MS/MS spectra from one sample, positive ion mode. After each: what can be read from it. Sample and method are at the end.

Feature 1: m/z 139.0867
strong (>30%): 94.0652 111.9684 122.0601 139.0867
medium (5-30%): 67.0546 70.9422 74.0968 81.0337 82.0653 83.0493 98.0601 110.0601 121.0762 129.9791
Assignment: Composition C7H11N2O+; not identified further. Estimated probability 0.99. Elutes at 132 s.
Annotated peaks: 67.0546 = C5H7+ (loss of C2H4N2O) | 81.0337 = C5H5O+ (loss of C2H6N2) | 82.0653 = C5H8N+ (loss of C2H3NO) | 83.0493 = C5H7O+ (loss of C2H4N2) | 94.0652 = C6H8N+ (loss of CH3NO) | 98.0601 = C5H8NO+ (loss of C2H3N) | 110.0601 = C6H8NO+ (loss of CH3N) | 121.0762 = C7H9N2+ (loss of H2O) | 122.0601 = C7H8NO+ (loss of NH3) | 139.0867 = C7H11N2O+ precursor

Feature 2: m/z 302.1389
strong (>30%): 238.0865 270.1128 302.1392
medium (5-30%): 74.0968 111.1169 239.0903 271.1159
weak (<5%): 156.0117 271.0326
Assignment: C17H20NO4+; most likely C17H19NO4 as [M+H]+. No structure assigned. Estimated probability 0.83. Elutes at 142 s.
Structure candidates for C17H19NO4 [M+H]+, most likely first: 10% COC(=O)C1=C(C)NC(C)=C(C(=O)OC)C1c1ccccc1 | 3% CCc1ccc(C2C(C(=O)OC)=CNC=C2C(=O)OC)cc1 | 87% other
Annotated peaks: 74.0968 = C4H12N+ | 111.1169 = C8H15+ | 238.0865 = C15H12NO2+ (loss of C2H8O2) | 270.1128 = C16H16NO3+ (loss of CH4O) | 302.1392 = C17H20NO4+ precursor

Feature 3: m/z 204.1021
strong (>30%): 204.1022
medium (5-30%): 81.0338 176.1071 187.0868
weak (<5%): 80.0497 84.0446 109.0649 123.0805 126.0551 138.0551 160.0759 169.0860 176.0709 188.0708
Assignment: Composition C12H14NO2+; not identified further. Estimated probability 0.99. Elutes at 48 s.
Annotated peaks: 80.0497 = C5H6N+ | 81.0338 = C5H5O+ | 84.0446 = C4H6NO+ | 109.0649 = C7H9O+ (loss of C5H5NO) | 123.0805 = C8H11O+ (loss of C4H3NO) | 126.0551 = C6H8NO2+ (loss of C6H6) | 138.0551 = C7H8NO2+ (loss of C5H6) | 160.0759 = C10H10NO+ (loss of C2H4O) | 176.0709 = C10H10NO2+ (loss of C2H4) | 176.1071 = C11H14NO+ (loss of CO) | 188.0708 = C11H10NO2+ (loss of CH4) | 204.1022 = C12H14NO2+ precursor

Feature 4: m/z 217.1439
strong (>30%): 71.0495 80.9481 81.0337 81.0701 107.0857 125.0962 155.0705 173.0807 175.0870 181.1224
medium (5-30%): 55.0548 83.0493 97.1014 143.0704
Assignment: Composition C11H21O4+; not identified further. Another ion of the same compound would help confirm this. Estimated probability 0.93. Elutes at 169 s.
Annotated peaks: 55.0548 = C4H7+ | 71.0495 = C4H7O+ | 81.0337 = C5H5O+ | 81.0701 = C6H9+ | 83.0493 = C5H7O+ | 97.1014 = C7H13+ | 107.0857 = C8H11+ | 125.0962 = C8H13O+ (loss of C3H8O3) | 143.0704 = C7H11O3+ (loss of C4H10O) | 155.0705 = C8H11O3+ (loss of C3H10O) | 173.0807 = C8H13O4+ (loss of C3H8) | 181.1224 = C11H17O2+ (loss of 2 H2O)

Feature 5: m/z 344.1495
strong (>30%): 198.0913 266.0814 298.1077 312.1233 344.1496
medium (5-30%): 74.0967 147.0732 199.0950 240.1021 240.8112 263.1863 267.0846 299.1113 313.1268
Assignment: C19H22NO5+; most likely C19H21NO5 as [M+H]+. No structure assigned. Estimated probability 0.91. Elutes at 164 s.
Annotated peaks: 74.0967 = C4H12N+ | 198.0913 = C13H12NO+ | 240.1021 = C15H14NO2+ | 266.0814 = C16H12NO3+ (loss of C3H10O2) | 298.1077 = C17H16NO4+ (loss of C2H6O) | 312.1233 = C18H18NO4+ (loss of CH4O) | 344.1496 = C19H22NO5+ precursor

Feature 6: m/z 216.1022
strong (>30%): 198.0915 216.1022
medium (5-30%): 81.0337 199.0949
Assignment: C13H14NO2+; most likely C13H13NO2 as [M+H]+. No structure assigned. Estimated probability 0.91. Elutes at 40 s.
Annotated peaks: 81.0337 = C5H5O+ | 198.0915 = C13H12NO+ (loss of H2O) | 216.1022 = C13H14NO2+ precursor

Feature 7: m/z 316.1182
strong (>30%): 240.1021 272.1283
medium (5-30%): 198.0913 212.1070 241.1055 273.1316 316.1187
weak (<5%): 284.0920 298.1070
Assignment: Ion formula probably C17H18NO5+. Estimated probability 0.52. Elutes at 126 s.
Annotated peaks: 198.0913 = C13H12NO+ | 212.1070 = C14H14NO+ | 240.1021 = C15H14NO2+ (loss of C2H4O3) | 272.1283 = C16H18NO3+ (loss of CO2) | 298.1070 = C17H16NO4+ (loss of H2O) | 316.1187 = C17H18NO5+ precursor

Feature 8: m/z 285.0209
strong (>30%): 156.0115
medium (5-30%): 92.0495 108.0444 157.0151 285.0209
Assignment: Composition C10H10ClN4O2S+; not identified further. Estimated probability 1.00. Elutes at 158 s.
Annotated peaks: 92.0495 = C6H6N+ | 108.0444 = C6H6NO+ | 156.0115 = C6H6NO2S+ | 285.0209 = C10H10ClN4O2S+ precursor

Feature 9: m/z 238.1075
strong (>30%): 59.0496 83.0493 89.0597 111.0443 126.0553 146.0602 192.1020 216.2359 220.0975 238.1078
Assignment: Composition C12H16NO4+; not identified further. Estimated probability 0.98. Elutes at 83 s.
Annotated peaks: 59.0496 = C3H7O+ | 83.0493 = C5H7O+ | 89.0597 = C4H9O2+ | 111.0443 = C6H7O2+ | 126.0553 = C6H8NO2+ | 146.0602 = C9H8NO+ (loss of C3H8O3) | 192.1020 = C11H14NO2+ (loss of CH2O2) | 220.0975 = C12H14NO3+ (loss of H2O) | 238.1078 = C12H16NO4+ precursor

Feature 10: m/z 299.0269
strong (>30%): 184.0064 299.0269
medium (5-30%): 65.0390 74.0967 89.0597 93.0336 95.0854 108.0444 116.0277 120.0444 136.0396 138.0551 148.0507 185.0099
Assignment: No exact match. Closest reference: sulfamethizole, Cc1nnc(NS(=O)(=O)c2ccc(N)cc2)s1 ([M+H]+ 271.0318), shifted by +27.9949 (+CO). So [M+H]+ of C10H10N4O3S2. Treat the relationship as a lead only. Elutes at 154 s.
Annotated peaks: 65.0390 = C5H5+ | 93.0336 = C6H5O+ | 108.0444 = C6H6NO+ | 116.0277 = C3H6N3S+ | 120.0444 = C7H6NO+ | 136.0396 = C7H6NO2+ | 138.0551 = C7H8NO2+ | 148.0507 = C7H6N3O+ | 184.0064 = C7H6NO3S+ | 299.0269 = C10H11N4O3S2+ precursor

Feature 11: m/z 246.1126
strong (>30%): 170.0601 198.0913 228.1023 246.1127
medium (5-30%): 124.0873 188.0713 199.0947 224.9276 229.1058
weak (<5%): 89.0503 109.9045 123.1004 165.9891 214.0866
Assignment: Composition C14H16NO3+; not identified further. Estimated probability 1.00. Elutes at 77 s.
Annotated peaks: 170.0601 = C11H8NO+ (loss of C3H8O2) | 188.0713 = C11H10NO2+ (loss of C3H6O) | 198.0913 = C13H12NO+ (loss of CH4O2) | 214.0866 = C13H12NO2+ (loss of CH4O) | 228.1023 = C14H14NO2+ (loss of H2O) | 246.1127 = C14H16NO3+ precursor

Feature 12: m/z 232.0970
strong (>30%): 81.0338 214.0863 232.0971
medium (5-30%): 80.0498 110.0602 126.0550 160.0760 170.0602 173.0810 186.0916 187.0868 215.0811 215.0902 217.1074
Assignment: Composition C13H14NO3+; not identified further. Estimated probability 0.99. Elutes at 38 s.
Annotated peaks: 80.0498 = C5H6N+ | 81.0338 = C5H5O+ | 110.0602 = C6H8NO+ | 126.0550 = C6H8NO2+ | 160.0760 = C10H10NO+ (loss of C3H4O2) | 170.0602 = C11H8NO+ (loss of C2H6O2) | 186.0916 = C12H12NO+ (loss of CH2O2) | 214.0863 = C13H12NO2+ (loss of H2O) | 232.0971 = C13H14NO3+ precursor

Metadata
Mass spectrometer: Q Exactive
Study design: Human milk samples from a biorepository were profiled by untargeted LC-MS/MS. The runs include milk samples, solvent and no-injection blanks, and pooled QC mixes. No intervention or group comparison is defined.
Run details: run type: pooled QC; method: pooled QC mix
Repository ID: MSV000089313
